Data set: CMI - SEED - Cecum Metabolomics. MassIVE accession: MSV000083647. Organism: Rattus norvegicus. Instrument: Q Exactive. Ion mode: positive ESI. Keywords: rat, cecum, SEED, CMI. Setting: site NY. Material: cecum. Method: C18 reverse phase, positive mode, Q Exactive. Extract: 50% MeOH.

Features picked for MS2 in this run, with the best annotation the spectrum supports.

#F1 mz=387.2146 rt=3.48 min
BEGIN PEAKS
81.9963   0.02
99.0051   0.04 = C2H4NaO3+
369.2025   0.15 = C21H30NaO4+
387.2134   1.00 = precursor
END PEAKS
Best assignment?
The ion is C21H32NaO5+.

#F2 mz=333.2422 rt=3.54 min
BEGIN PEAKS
81.0702   0.19 = C6H9+
95.0855   0.07 = C7H11+
107.0857   0.25 = C8H11+
121.1011   0.08 = C9H13+
135.1168   0.09 = C10H15+
145.1011   0.11 = C11H13+
147.1169   0.09 = C11H15+
161.1320   0.08 = C12H17+
175.1482   0.10 = C13H19+
333.2418   1.00 = precursor
END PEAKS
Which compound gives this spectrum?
Likely formula C21H32O3 ([M+H]+, ion C21H33O3+).
Possible structures for C21H32O3 [M+H]+ (probability): oxymetholone, CC12CC(=CO)C(=O)CC1CCC1C2CCC2(C)C1CCC2(C)O, p=0.27 | 5beta-dihydrodeoxycorticosterone, CC12CCC(=O)CC1CCC1C2CCC2(C)C(C(=O)CO)CCC12, p=0.21 | Alfaxalone, CC(=O)C1CCC2C3CCC4CC(O)CCC4(C)C3C(=O)CC12C, p=0.06 | none of these, p=0.46

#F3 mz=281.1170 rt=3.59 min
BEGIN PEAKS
105.0703   0.02
107.0491   0.07 = C7H7O+
133.0647   1.00 = C9H9O+
134.0682   0.02
149.0602   0.09 = C9H9O2+
245.0966   0.07 = C18H13O+
263.1065   0.18 = C18H15O2+
281.1161   0.23 = precursor
END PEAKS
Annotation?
The ion is C18H17O3+.
Possible structures for C18H18O4 [M+H-H2O]+ (probability): Enterolactone, O=C1OCC(Cc2cccc(O)c2)C1Cc1cccc(O)c1, p=0.30 | none of these, p=0.70

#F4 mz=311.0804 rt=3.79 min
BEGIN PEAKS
68.0499   0.06
92.0496   0.04
108.0445   0.54 = C6H6NO+
156.0113   0.85 = C6H6NO2S+
156.0768   0.91 = C6H10N3O2+
161.1696   0.03
218.0233   0.06 = C6H8N3O4S+
230.0797   0.04
245.1038   0.19 = C12H13N4O2+
311.0805   1.00 = precursor
END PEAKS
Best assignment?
C12H14N4O4S, seen as [M+H]+. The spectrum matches Sulfadimethoxine, COc1cc(NS(=O)(=O)c2ccc(N)cc2)nc(OC)n1 (MSI level 2). Ambiguous: Sulfadoxine (COc1ncnc(NS(=O)(=O)c2ccc(N)cc2)c1OC) fits too.

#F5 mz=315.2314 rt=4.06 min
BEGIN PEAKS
81.0699   0.11 = C6H9+
85.0649   0.12 = C5H9O+
95.0857   0.11 = C7H11+
145.1011   0.15 = C11H13+
147.1168   0.10 = C11H15+
161.1324   0.15 = C12H17+
254.1993   0.10
255.2102   0.10 = C19H27+
297.2207   0.32 = C21H29O+
315.2309   1.00 = precursor
END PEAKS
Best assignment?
The ion is C21H31O2+.

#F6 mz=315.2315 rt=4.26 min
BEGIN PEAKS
81.0702   0.15 = C6H9+
95.0855   0.17 = C7H11+
107.0855   0.18 = C8H11+
109.1012   0.19 = C8H13+
121.1009   0.15 = C9H13+
133.1010   0.13 = C10H13+
161.1325   0.18 = C12H17+
175.1476   0.15 = C13H19+
255.2104   0.33 = C19H27+
315.2315   1.00 = precursor
END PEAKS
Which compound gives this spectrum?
The ion is C21H31O2+.

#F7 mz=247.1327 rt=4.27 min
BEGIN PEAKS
81.0698   0.27 = C6H9+
109.0647   0.21 = C7H9O+
151.0755   0.93 = C9H11O2+
175.1117   0.17 = C12H15O+
189.0912   0.17 = C12H13O2+
191.1064   0.17 = C12H15O2+
201.1274   0.18 = C14H17O+
203.1062   1.00 = C13H15O2+
229.1222   0.87 = C15H17O2+
247.1330   0.82 = precursor
END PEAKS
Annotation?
The ion is C15H19O3+. Likely class: Benzopyrans.

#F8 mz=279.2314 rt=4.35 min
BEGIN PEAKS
67.0546   0.48 = C5H7+
81.0700   0.76 = C6H9+
93.0698   0.22 = C7H9+
95.0855   0.79 = C7H11+
109.1011   0.44 = C8H13+
121.1011   0.25 = C9H13+
123.1169   0.30 = C9H15+
135.1165   0.25 = C10H15+
261.2211   0.31 = C18H29O+
279.2319   1.00 = precursor
END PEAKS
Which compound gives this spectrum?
The ion is C18H31O2+.

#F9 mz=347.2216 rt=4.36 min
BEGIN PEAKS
81.0699   0.05 = C6H9+
85.0648   0.66 = C5H9O+
229.1579   0.04 = C16H21O+
241.1587   0.04 = C17H21O+
267.1756   0.05
269.1897   0.25 = C19H25O+
287.1994   0.05 = C19H27O2+
311.1996   0.13 = C21H27O2+
329.2113   0.12 = C21H29O3+
347.2217   1.00 = precursor
END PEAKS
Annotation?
Likely formula C21H30O4 ([M+H]+, ion C21H31O4+).
Possible structures for C21H30O4 [M+H]+ (probability): CC(=O)C1CCC2C3=CC(=O)C4CC(O)CCC4(C)C3C(O)CC12C, p=0.11 | CC(=O)C1CCC2C3=CC(=O)C4CC(O)C(O)CC4(C)C3CCC12C, p=0.06 | CC(=O)C1CCC2C3C(=O)C=C4CC(O)CCC4(C)C3C(O)CC12C, p=0.05 | CC(=O)C1CCC2C3CC(O)C4=CC(=O)CC(O)C4(C)C3CCC12C, p=0.04 | none of these, p=0.74

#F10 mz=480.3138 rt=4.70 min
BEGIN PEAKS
75.0266   0.78 = C3H7S+
95.0854   0.39 = C7H11+
145.1011   0.23 = C11H13+
147.1168   0.23 = C11H15+
307.2404   0.61
317.2259   0.24 = C24H29+
325.2520   0.60 = C23H33O+
335.2356   0.63 = C24H31O+
353.2460   0.37 = C24H33O2+
480.3130   1.00 = precursor
END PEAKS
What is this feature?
Likely formula C27H45NO4S ([M+H]+, ion C27H46NO4S+).
Possible structures for C27H45NO4S [M+H]+ (probability): CSCCNC(=O)C=CC(C)C1CCC2C3C(O)C(O)C4CC(O)CCC4(C)C3CCC12C (in silico), p=0.11 | CSCCNC(=O)CC=C(C)C1CCC2C3C(O)CC4CC(O)CCC4(C)C3CC(O)C12C (in silico), p=0.04 | none of these, p=0.85

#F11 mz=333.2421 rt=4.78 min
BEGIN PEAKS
95.0855   0.79 = C7H11+
107.0855   0.62 = C8H11+
109.1013   0.47 = C8H13+
121.1012   0.51 = C9H13+
135.1169   0.49 = C10H15+
147.1170   0.47 = C11H15+
255.2109   0.66 = C19H27+
273.2204   0.52 = C19H29O+
297.2213   0.80 = C21H29O+
315.2320   1.00 = C21H31O2+
END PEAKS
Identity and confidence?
Likely formula C21H32O3 ([M+H]+, ion C21H33O3+).
Possible structures for C21H32O3 [M+H]+ (probability): Alfaxalone, CC(=O)C1CCC2C3CCC4CC(O)CCC4(C)C3C(=O)CC12C, p=0.24 | CC(=O)C1CCC2C3CCC4CCC(O)CC4(C)C3C(=O)CC12C, p=0.06 | CC(=O)C1CCC2C3CCC4CCCC(O)C4(C)C3C(=O)CC12C, p=0.05 | CC(=O)C1CCC2C3CCC4CC(O)C(=O)CC4(C)C3CCC12C, p=0.05 | CC(=O)C1CCC2(C)C(CCC3C4CCC(=O)OC4(C)CCC32)C1 (in silico), p=0.03 | none of these, p=0.57

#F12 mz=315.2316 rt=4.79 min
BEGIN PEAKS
95.0855   0.13 = C7H11+
107.0854   0.09 = C8H11+
109.1012   0.09 = C8H13+
123.0804   0.09 = C8H11O+
133.1012   0.10 = C10H13+
159.1167   0.09 = C12H15+
255.2105   0.20 = C19H27+
273.2209   0.14 = C19H29O+
297.2208   0.29 = C21H29O+
315.2316   1.00 = precursor
END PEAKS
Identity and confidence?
The ion is C21H31O2+.
